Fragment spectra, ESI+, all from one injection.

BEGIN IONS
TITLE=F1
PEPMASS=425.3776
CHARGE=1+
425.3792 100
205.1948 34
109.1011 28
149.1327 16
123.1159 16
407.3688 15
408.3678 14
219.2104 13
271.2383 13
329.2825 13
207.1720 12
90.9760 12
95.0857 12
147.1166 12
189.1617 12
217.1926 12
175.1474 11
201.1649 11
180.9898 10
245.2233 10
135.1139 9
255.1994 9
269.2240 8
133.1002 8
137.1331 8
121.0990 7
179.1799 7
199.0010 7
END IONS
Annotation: The ion is C30H49O+. Likely class: Prenol lipids. Confidence 1.00. RT = 555 s.
Peaks: m/z 95.0857 C7H11+; m/z 109.1011 C8H13+; m/z 123.1159 C9H15+; m/z 133.1002 C10H13+; m/z 137.1331 C10H17+; m/z 147.1166 C11H15+; m/z 149.1327 C11H17+; m/z 175.1474 C13H19+; m/z 179.1799 C13H23+; m/z 205.1948 C15H25+; m/z 219.2104 C16H27+; m/z 329.2825 C23H37O+ (loss of C7H12); m/z 407.3688 C30H47+ (loss of H2O); m/z 425.3792 precursor
Ranked candidates: Protopanaxadiol, CC(C)=CCCC(C)(O)C1CCC2(C)C1C(O)CC1C3(C)CCC(O)C(C)(C)C3CCC12C as [M+H-2H2O]+: 0.08; Arnidiol, C=C1CCC2(C)C(O)CC3(C)C(CCC4C5(C)CCC(O)C(C)(C)C5CCC43C)C2C1C as [M+H-H2O]+: 0.04; Betulin, C=C(C)C1CCC2(CO)CCC3(C)C(CCC4C5(C)CCC(O)C(C)(C)C5CCC43C)C12 as [M+H-H2O]+: 0.04; not listed: 0.84

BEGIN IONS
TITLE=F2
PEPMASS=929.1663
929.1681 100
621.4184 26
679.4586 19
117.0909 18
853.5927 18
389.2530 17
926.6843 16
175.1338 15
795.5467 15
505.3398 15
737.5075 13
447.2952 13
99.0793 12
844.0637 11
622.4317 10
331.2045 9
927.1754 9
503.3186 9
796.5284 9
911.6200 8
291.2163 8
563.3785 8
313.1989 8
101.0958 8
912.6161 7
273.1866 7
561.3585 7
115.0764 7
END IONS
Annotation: No confident match or formula. RT = 570 s

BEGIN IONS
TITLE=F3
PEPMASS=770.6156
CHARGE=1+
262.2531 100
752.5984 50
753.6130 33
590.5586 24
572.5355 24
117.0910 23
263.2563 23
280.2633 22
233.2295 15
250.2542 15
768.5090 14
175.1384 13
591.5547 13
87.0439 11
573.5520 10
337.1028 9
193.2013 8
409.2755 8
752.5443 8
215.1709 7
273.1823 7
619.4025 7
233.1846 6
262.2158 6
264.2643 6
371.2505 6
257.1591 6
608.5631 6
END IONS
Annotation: Likely formula C44H83NO9 ([M+H]+, ion C44H84NO9+). Likely class: Sphingolipids. Confidence 0.95. RT = 579 s.
Peaks: m/z 87.0439 C4H7O2+; m/z 117.0910 C6H13O2+; m/z 262.2158 C17H28NO+; m/z 262.2531 C18H32N+; m/z 280.2633 C18H34NO+; m/z 608.5631 C38H74NO4+; m/z 752.5984 C44H82NO8+ (loss of H2O); m/z 753.6130 C44H83NO8+•

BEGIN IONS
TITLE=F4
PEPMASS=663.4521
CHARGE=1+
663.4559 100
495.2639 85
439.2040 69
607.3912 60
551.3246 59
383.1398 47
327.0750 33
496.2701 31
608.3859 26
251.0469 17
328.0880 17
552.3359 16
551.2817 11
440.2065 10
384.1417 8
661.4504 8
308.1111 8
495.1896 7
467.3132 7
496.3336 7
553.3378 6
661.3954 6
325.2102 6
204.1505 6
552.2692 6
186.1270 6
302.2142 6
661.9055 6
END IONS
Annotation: C42H63O4P, [M+H]+: Tris(2,4-di-tert-butylphenyl)phosphate or an isomer (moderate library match). CC(C)(C)c1ccc(OP(=O)(Oc2ccc(C(C)(C)C)cc2C(C)(C)C)Oc2ccc(C(C)(C)C)cc2C(C)(C)C)c(C(C)(C)C)c1. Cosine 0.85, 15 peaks. RT = 615 s.
Peaks: m/z 383.1398 C22H24O4P+; m/z 439.2040 C26H32O4P+; m/z 495.2639 C30H40O4P+; m/z 551.3246 C34H48O4P+; m/z 552.3359 C34H49O4P+•; m/z 607.3912 C38H56O4P+ (loss of C4H8); m/z 663.4559 precursor

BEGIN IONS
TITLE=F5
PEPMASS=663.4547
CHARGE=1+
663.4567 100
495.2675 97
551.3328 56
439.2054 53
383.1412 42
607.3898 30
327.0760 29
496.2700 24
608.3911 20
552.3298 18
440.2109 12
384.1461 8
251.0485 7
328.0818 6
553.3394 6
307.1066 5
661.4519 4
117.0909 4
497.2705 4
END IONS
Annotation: Putatively Tris(2,4-di-tert-butylphenyl)phosphate (C42H63O4P, [M+H]+): CC(C)(C)c1ccc(OP(=O)(Oc2ccc(C(C)(C)C)cc2C(C)(C)C)Oc2ccc(C(C)(C)C)cc2C(C)(C)C)c(C(C)(C)C)c1. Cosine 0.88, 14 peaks. RT = 616 s.
Peaks: m/z 327.0760 C18H16O4P+; m/z 383.1412 C22H24O4P+; m/z 495.2675 C30H40O4P+; m/z 607.3898 C38H56O4P+ (loss of C4H8); m/z 663.4567 precursor

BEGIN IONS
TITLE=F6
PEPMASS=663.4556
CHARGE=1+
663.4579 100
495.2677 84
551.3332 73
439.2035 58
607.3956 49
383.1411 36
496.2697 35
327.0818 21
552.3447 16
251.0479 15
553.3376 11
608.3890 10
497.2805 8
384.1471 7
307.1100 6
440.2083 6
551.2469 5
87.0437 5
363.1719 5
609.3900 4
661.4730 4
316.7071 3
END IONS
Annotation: Level 2: Tris(2,4-di-tert-butylphenyl)phosphate | C42H63O4P | [M+H]+ | CC(C)(C)c1ccc(OP(=O)(Oc2ccc(C(C)(C)C)cc2C(C)(C)C)Oc2ccc(C(C)(C)C)cc2C(C)(C)C)c(C(C)(C)C)c1. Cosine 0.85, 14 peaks. RT = 617 s.
Peaks: m/z 383.1411 C22H24O4P+; m/z 439.2035 C26H32O4P+; m/z 495.2677 C30H40O4P+; m/z 663.4579 precursor

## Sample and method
Species: Homo sapiens
Instrument: maXis
Preparation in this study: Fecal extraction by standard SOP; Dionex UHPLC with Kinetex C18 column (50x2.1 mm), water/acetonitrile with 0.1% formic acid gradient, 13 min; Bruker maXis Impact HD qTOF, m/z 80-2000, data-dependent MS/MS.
Material: feces
Data set: Danone fermentation study
